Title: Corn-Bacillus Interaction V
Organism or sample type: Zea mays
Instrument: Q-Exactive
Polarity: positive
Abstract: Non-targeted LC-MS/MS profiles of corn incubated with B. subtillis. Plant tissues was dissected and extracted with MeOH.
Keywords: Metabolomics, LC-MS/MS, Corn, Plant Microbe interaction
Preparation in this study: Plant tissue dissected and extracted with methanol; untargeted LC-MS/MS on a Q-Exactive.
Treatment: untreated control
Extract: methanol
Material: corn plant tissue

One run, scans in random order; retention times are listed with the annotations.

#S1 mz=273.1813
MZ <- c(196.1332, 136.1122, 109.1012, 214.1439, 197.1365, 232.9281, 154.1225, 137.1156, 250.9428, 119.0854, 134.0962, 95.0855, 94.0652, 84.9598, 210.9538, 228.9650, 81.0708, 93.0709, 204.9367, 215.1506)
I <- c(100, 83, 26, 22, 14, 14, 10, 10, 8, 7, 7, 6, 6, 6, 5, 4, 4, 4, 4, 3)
ann <- c("C11H18NO2+ (C2H7NO2 lost)", "C9H14N+", "C8H13+", "C11H20NO3+ (C2H5NO lost)", NA, NA, "C9H16NO+", NA, NA, "C9H11+", "C9H12N+", "C7H11+", "C6H8N+", NA, NA, NA, NA, NA, NA, NA)
#S2 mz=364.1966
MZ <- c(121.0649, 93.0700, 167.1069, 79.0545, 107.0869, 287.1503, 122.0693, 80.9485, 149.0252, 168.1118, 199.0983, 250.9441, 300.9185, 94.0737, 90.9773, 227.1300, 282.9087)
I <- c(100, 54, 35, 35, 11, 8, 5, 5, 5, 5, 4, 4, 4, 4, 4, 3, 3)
ann <- c("C8H9O+", "C7H9+", "C10H15O2+", "C6H7+", NA, "C14H23O6+ (C2H7NO2 lost)", NA, NA, NA, NA, NA, NA, NA, NA, NA, NA, NA)
#S3 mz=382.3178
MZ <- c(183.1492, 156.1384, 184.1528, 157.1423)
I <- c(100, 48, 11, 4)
ann <- c("C10H19N2O+", "C9H18NO+", NA, NA)
#S4 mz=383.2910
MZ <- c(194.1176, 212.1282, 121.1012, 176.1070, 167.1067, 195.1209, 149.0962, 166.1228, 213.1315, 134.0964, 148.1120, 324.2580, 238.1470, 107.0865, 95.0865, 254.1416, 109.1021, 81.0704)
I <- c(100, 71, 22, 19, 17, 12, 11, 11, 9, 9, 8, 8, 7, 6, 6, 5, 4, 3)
ann <- c("C11H16NO2+", "C11H18NO3+", "C9H13+", "C11H14NO+", "C10H15O2+", NA, "C10H13O+", "C10H16NO+", NA, "C9H12N+", "C10H14N+", NA, NA, "C8H11+", "C7H11+", NA, NA, NA)
#S5 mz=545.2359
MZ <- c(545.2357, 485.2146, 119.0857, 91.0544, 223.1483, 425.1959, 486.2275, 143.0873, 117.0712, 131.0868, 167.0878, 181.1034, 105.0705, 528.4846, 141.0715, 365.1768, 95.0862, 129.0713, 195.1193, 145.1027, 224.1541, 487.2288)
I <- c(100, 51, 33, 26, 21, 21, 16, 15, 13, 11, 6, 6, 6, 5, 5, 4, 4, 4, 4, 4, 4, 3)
ann <- c("C27H38NaO10+ (precursor)", "C25H34NaO8+ (C2H4O2 lost)", "C9H11+", "C7H7+", "C17H19+", NA, "C27H34O8+•", NA, NA, NA, NA, NA, "C8H9+", NA, NA, "C14H30NaO9+", "C7H11+", NA, NA, NA, NA, NA)
#S6 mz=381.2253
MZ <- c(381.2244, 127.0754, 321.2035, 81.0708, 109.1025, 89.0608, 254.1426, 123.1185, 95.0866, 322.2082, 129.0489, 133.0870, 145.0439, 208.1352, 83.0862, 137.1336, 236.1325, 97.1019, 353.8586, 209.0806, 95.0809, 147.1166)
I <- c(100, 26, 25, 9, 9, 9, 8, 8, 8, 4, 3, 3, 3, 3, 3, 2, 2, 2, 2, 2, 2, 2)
ann <- c("C19H34NaO6+ (precursor)", "C7H11O2+", "C17H30NaO4+ (C2H4O2 lost)", "C6H9+", NA, "C4H9O2+", NA, NA, "C7H11+", NA, NA, "C6H13O3+", NA, NA, "C6H11+", "C10H17+", NA, "C7H13+", NA, "C11H13O4+", NA, "C11H15+")
#S7 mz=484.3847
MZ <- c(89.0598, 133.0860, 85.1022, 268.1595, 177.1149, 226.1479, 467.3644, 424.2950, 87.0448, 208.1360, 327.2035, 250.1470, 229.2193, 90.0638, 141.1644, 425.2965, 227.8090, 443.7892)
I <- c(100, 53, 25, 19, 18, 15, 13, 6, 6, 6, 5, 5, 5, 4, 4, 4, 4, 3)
ann <- c("C4H9O2+", "C6H13O3+", "C6H13+", NA, "C11H15NO+•", NA, NA, NA, "C4H7O2+", NA, "C14H31O8+", NA, NA, NA, NA, NA, NA, NA)
#S8 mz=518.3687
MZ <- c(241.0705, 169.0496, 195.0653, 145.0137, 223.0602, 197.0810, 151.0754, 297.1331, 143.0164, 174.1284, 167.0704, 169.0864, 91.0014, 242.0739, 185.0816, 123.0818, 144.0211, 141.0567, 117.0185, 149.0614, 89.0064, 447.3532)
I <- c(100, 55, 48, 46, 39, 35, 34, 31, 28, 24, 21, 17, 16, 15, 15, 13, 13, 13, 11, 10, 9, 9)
ann <- c("C11H13O6+", "C8H9O4+", "C10H11O4+", "C5H5O5+", "C11H11O5+", "C10H13O4+", "C9H11O2+", NA, NA, "C12H16N+", "C9H11O3+", "C9H13O3+", NA, NA, "C9H13O4+", NA, NA, NA, "C4H5O4+", NA, NA, NA)
#S9 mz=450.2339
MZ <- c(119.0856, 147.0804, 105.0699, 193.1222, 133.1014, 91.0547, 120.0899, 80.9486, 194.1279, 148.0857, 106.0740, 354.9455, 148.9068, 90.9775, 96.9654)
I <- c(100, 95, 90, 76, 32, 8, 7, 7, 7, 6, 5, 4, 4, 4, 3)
ann <- c("C9H11+", "C10H11O+", "C8H9+", "C12H17O2+", "C10H13+", "C7H7+", NA, NA, NA, NA, NA, NA, NA, NA, NA)
#S10 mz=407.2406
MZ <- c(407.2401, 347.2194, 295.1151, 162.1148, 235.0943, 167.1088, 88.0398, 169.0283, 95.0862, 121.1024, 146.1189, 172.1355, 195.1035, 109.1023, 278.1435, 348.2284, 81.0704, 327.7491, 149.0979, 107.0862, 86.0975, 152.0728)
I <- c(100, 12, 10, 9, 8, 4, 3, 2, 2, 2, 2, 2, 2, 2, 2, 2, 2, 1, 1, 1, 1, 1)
ann <- c("C21H36NaO6+ (precursor)", "C19H32NaO4+ (C2H4O2 lost)", "C13H20NaO6+", NA, "C11H16NaO4+", NA, NA, NA, "C7H11+", NA, NA, NA, NA, "C8H13+", NA, NA, "C6H9+", NA, NA, "C8H11+", NA, NA)
#S11 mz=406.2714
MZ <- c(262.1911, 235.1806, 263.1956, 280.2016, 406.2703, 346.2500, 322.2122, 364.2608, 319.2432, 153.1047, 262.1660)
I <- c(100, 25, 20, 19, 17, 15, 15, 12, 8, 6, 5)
ann <- c("C15H24N3O+", "C14H23N2O+", NA, "C15H26N3O2+", "C22H36N3O4+ (precursor)", "C20H32N3O2+ (C2H4O2 lost)", "C17H28N3O3+ (C5H8O lost)", "C20H34N3O3+ (C2H2O lost)", NA, NA, NA)
#S12 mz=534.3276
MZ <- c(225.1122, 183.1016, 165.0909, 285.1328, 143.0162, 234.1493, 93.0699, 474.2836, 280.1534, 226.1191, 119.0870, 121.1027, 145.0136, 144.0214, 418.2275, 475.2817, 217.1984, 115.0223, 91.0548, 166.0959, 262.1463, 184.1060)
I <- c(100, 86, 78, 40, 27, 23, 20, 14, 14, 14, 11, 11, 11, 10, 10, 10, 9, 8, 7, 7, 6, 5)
ann <- c("C12H17O4+", "C10H15O3+", "C10H13O2+", "C14H21O6+", NA, "C14H20NO2+", "C7H9+", "C24H42O9+•", "C15H22NO4+", "C12H18O4+•", NA, NA, "C5H5O5+", NA, NA, NA, NA, NA, "C7H7+", NA, NA, NA)
#S13 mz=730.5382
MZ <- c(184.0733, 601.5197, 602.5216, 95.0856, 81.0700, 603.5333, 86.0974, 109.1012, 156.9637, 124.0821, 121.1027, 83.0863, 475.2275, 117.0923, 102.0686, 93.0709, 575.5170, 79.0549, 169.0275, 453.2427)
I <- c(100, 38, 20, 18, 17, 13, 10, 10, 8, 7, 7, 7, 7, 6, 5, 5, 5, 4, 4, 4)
ann <- c("C5H15NO4P+", "C39H69O4+", NA, "C7H11+", "C6H9+", "C39H71O4+", "C5H12N+", "C8H13+", NA, NA, NA, "C6H11+", NA, NA, NA, "C7H9+", "C34H72O4P+", "C6H7+", NA, NA)
#S14 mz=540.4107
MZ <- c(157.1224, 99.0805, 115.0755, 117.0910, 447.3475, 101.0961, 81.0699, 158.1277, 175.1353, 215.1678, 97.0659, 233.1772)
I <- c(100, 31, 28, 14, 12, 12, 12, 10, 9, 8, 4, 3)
ann <- c("C9H17O2+", "C6H11O+", "C6H11O2+", "C6H13O2+", NA, "C6H13O+", "C6H9+", NA, NA, NA, NA, NA)
#S15 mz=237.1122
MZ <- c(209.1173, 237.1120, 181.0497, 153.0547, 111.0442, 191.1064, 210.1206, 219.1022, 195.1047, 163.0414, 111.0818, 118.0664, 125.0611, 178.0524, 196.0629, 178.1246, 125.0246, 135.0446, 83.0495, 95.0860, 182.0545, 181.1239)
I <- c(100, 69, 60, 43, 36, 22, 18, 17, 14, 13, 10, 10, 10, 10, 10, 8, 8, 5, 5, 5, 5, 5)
ann <- c("C12H17O3+ (CO lost)", "C13H17O4+ (precursor)", "C9H9O4+ (C4H8 lost)", "C8H9O3+ (C5H8O lost)", "C6H7O2+", "C12H15O2+ (CH2O2 lost)", NA, "C13H15O3+ (H2O lost)", NA, NA, NA, NA, NA, NA, NA, NA, NA, "C8H7O2+", "C5H7O+", "C7H11+", NA, NA)
#S16 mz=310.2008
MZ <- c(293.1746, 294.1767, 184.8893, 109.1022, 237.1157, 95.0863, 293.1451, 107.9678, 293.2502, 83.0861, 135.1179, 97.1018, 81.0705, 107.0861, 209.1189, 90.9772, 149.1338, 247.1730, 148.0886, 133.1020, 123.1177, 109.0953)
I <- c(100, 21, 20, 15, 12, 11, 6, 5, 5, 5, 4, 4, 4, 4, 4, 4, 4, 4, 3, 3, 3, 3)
ann <- c("C17H25O4+ (NH3 lost)", NA, NA, "C8H13+", NA, "C7H11+", NA, NA, NA, "C6H11+", "C10H15+", "C7H13+", "C6H9+", "C8H11+", NA, NA, NA, NA, NA, NA, NA, NA)
#S17 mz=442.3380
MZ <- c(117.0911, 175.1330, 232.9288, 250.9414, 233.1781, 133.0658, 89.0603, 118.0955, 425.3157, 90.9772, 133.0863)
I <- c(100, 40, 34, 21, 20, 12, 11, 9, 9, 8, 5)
ann <- c("C6H13O2+", "C9H19O3+", NA, NA, "C15H23NO+•", "C9H9O+", "C4H9O2+", NA, NA, NA, "C6H13O3+")
#S18 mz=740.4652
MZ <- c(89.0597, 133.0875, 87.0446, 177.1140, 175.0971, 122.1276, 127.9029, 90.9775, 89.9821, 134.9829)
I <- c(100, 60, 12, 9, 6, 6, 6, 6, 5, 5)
ann <- c("C4H9O2+", NA, "C4H7O2+", NA, "C8H15O4+", NA, NA, NA, NA, NA)
#S19 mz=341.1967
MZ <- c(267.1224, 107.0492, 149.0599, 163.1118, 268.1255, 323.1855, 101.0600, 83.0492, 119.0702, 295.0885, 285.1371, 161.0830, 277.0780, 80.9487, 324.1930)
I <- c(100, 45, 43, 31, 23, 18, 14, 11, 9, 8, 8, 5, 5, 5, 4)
ann <- c("C14H19O5+ (C4H10O lost)", "C7H7O+", "C9H9O2+", "C11H15O+", NA, "C18H27O5+ (H2O lost)", "C5H9O2+", "C5H7O+", "C5H11O3+", NA, NA, NA, NA, NA, NA)
#S20 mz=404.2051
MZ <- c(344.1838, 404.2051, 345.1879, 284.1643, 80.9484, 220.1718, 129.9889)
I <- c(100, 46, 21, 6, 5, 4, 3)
ann <- c("C18H27NNaO4+ (C2H4O2 lost)", "C20H31NNaO6+ (precursor)", NA, "C18H22NO2+", NA, NA, NA)
#S21 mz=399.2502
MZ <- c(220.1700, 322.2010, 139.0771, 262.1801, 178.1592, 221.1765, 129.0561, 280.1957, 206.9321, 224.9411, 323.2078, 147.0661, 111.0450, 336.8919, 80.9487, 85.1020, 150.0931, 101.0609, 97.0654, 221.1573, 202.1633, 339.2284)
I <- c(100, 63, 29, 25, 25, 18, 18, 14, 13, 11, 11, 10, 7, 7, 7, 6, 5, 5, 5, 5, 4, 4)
ann <- c("C14H22NO+", "C18H28NO4+ (C2H7NO2 lost)", NA, "C16H24NO2+", "C12H20N+", "C14H23NO+•", NA, NA, NA, NA, "C18H29NO4+•", "C6H11O4+", "C6H7O2+", NA, NA, "C6H13+", NA, NA, "C6H9O+", NA, NA, "C18H31N2O4+ (C2H4O2 lost)")

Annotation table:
S1 (273.1813): C13H25N2O4+; most likely C13H21NO4 as [M+NH4]+. No structure assigned. RT 3.9 min.
S2 (364.1966): C16H30NO8+; most likely C16H26O8 as [M+NH4]+. No structure assigned. RT 4.0 min.
Structure candidates for C16H26O8 [M+NH4]+, most likely first: (3,5,6-triacetyloxy-2-methylheptyl) acetate, CC(=O)OCC(C)C(CC(OC(C)=O)C(C)OC(C)=O)OC(C)=O 7%; [6-acetyloxy-2,5-bis(acetyloxymethyl)hexyl] acetate, CC(=O)OCC(CCC(COC(C)=O)COC(C)=O)COC(C)=O 4%; other 89%
S3 (382.3178): The ion is C20H40N5O2+. This ion alone may not settle the call. RT 2.9 min.
S4 (383.2910): C21H39N2O4+; most likely C21H35NO4 as [M+NH4]+. No structure assigned. RT 5.5 min.
S5 (545.2359): C27H38NaO10+; most likely C27H38O10 as [M+Na]+. No structure assigned. RT 5.1 min.
S6 (381.2253): C19H34NaO6+; most likely C19H34O6 as [M+Na]+. No structure assigned. RT 5.4 min.
S7 (484.3847): C24H54NO8+; most likely C24H50O8 as [M+NH4]+. No structure assigned. Class: Organooxygen compounds. RT 5.2 min.
Structure candidates for C24H50O8 [M+NH4]+, most likely first: CCCCCCCCCCOCCOCCOCCOCCOCCOCCOCCO 49%; CC(C)CCCCCCCOCCOCCOCCOCCOCCOCCOCCO 4%; other 47%
S8 (518.3687): The ion is C27H52NO8+. RT 5.6 min.
S9 (450.2339): C20H36NO10+; most likely C20H32O10 as [M+NH4]+. No structure assigned. Class: Carboxylic acids and derivatives. RT 4.3 min.
Structure candidates for C20H32O10 [M+NH4]+, most likely first: 5,6,7,8-tetraacetyloxydodecanoic acid, CCCCC(OC(C)=O)C(OC(C)=O)C(OC(C)=O)C(CCCC(=O)O)OC(C)=O 8%; CC(=O)OCCC(CC(CC(CC(C)OC(C)=O)OC(C)=O)OC(C)=O)OC(C)=O (in silico) 4%; other 88%
S10 (407.2406): C21H36NaO6+; most likely C21H36O6 as [M+Na]+. No structure assigned. RT 5.4 min.
S11 (406.2714): The ion is C22H36N3O4+. RT 4.9 min.
S12 (534.3276): The ion is C26H48NO10+. RT 5.4 min.
S13 (730.5382): The ion is C40H77NO8P+. Class: Glycerophospholipids. RT 5.3 min.
S14 (540.4107): C27H58NO9+; most likely C27H54O9 as [M+NH4]+. No structure assigned. Class: Organooxygen compounds. RT 5.0 min.
Structure candidates for C27H54O9 [M+NH4]+, most likely first: C=CCOCC(C)OCC(C)OCC(C)OCC(C)OCC(C)OCC(C)OCC(C)OCC(C)O (in silico) 20%; other 80%
S15 (237.1122): The ion is C13H17O4+. RT 5.3 min.
S16 (310.2008): C17H28NO4+; most likely C17H24O4 as [M+NH4]+. No structure assigned. RT 5.3 min.
S17 (442.3380): The ion is C21H48NO8+. Class: Organooxygen compounds. RT 3.5 min.
S18 (740.4652): The ion is C32H70NO17+. Class: Organooxygen compounds. RT 2.7 min.
S19 (341.1967): C18H29O6+; most likely C18H28O6 as [M+H]+. No structure assigned. Class: Benzene and substituted derivatives. RT 4.6 min.
Structure candidates for C18H28O6 [M+H]+, most likely first: CC(C)(C)c1cc(CCC(=O)OCC(CO)(CO)CO)ccc1O (in silico) 21%; other 79%
S20 (404.2051): C20H31NNaO6+; most likely C20H31NO6 as [M+Na]+. No structure assigned. RT 4.4 min.
S21 (399.2502): C20H35N2O6+; most likely C20H31NO6 as [M+NH4]+. No structure assigned. This ion alone may not settle the call. RT 4.4 min.
